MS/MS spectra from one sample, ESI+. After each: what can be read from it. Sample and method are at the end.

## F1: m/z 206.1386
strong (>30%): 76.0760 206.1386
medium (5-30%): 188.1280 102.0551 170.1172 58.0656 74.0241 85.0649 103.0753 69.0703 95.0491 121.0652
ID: Level 2: Dexpanthenol | C9H19NO4 | [M+H]+ | CC(C)(CO)C(O)C(=O)NCCCO. Retention time: 0.5 min.
Assigned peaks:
58.0656 C3H8N+
69.0703 C5H9+
74.0241 C2H4NO2+
76.0760 C3H10NO+
85.0649 C5H9O+
95.0491 C6H7O+
102.0551 C4H8NO2+ (*C(=O)NCCCO)
103.0753 C5H11O2+ (*C(O)C(C)(C)CO)
170.1172 C9H16NO2+
188.1280 C9H18NO3+
206.1386 C9H20NO4+ precursor

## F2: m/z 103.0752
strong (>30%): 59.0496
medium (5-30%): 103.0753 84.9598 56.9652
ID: Composition C5H11O2+; not identified further. Possibly formed in the source. Retention time: 1.1 min.
Assigned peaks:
59.0496 C3H7O+
103.0753 C5H11O2+ precursor

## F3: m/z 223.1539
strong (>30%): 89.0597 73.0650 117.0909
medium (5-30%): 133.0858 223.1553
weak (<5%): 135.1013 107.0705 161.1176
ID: Composition C10H23O5+; not identified further. Retention time: 2.2 min.
Assigned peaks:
73.0650 C4H9O+
89.0597 C4H9O2+
117.0909 C6H13O2+
133.0858 C6H13O3+
223.1553 C10H23O5+ precursor

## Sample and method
Source given for the study: environmental samples
Mass spectrometer: Q Exactive
Method: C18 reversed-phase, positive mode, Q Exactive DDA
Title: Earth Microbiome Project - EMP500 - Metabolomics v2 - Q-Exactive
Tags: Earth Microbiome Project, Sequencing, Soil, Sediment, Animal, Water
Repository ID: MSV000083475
